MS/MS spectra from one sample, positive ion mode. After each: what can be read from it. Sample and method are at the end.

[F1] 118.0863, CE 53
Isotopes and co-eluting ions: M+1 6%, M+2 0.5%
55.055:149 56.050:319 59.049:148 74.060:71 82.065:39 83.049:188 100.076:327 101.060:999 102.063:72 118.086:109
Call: Formula C5H11NO2, ion [M+H]+. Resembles 5-aminopentanoate (NCCCCC(=O)O) but not peak for peak; possibly an isomer. The spectrum does not separate it from 3-Amino-2,2-dimethylpropanoic acid (CC(C)(CN)C(=O)O). Compound class: Carboxylic acids and derivatives. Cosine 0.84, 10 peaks. RT 15.2 min.

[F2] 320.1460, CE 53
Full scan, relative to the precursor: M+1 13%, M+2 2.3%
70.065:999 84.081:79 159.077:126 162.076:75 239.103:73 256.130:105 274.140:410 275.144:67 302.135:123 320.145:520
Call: Likely formula C12H21N3O7 ([M+H]+, ion C12H22N3O7+). Class: Carboxylic acids and derivatives. Confidence 0.96. RT 15.2 min.

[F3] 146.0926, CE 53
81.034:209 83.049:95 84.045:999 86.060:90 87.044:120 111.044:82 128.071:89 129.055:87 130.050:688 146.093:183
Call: Likely formula C5H11N3O2 ([M+H]+, ion C5H12N3O2+). Class: Carboxylic acids and derivatives. Confidence 0.96. RT 15.2 min.
Structure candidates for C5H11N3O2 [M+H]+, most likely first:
  4-guanidinobutanoic acid, NC(N)=NCCCC(=O)O, p=37%
  something else, p=63%

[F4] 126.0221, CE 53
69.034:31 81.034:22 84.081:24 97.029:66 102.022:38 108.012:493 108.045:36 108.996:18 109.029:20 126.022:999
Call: [M+H]+ of C2H7NO3S: Taurine, NCCS(=O)(=O)O. Class: Organic sulfonic acids and derivatives. Confidence 0.92. RT 15.2 min.
Structure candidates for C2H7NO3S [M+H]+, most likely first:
  Taurine, NCCS(=O)(=O)O, p=92%
  something else, p=8%

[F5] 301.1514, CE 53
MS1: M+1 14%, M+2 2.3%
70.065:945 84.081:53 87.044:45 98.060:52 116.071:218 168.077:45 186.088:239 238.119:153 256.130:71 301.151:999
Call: Ion formula C12H21N4O5+; adduct and structure open. Class: Carboxylic acids and derivatives. Confidence 0.99. RT 15.3 min.

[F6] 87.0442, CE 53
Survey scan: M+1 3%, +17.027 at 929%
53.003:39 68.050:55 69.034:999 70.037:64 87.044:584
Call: Likely formula C4H6O2 ([M+H]+, ion C4H7O2+). Confidence 0.99. RT 15.3 min.
Structure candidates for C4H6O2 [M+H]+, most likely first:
  Crotonic acid, CC=CC(=O)O, p=6%
  gamma-Butyrolactone, O=C1CCCO1, p=6%
  beta-Butyrolactone, CC1CC(=O)O1, p=5%
  Cyclopropane carboxylic acid, O=C(O)C1CC1, p=4%
  something else, p=79%

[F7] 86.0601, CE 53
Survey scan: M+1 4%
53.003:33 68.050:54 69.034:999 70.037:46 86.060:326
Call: Ion formula C4H8NO+; adduct and structure open. Confidence 1.00. RT 15.3 min.

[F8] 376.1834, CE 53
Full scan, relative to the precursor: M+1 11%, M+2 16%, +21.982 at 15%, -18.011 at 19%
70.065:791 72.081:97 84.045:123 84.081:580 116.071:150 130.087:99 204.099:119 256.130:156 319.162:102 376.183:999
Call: Tentative composition C14H26N5O7+. Confidence 0.72. RT 15.3 min.

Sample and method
Source given for the study: Mus musculus
Acquired on: Thermo Q Exactive Orbitrap
Sample: material: Feces; chromatography: HILIC; Merck SeQuant ZIC-pHILIC (150 x 2.1mm,5um)
Study: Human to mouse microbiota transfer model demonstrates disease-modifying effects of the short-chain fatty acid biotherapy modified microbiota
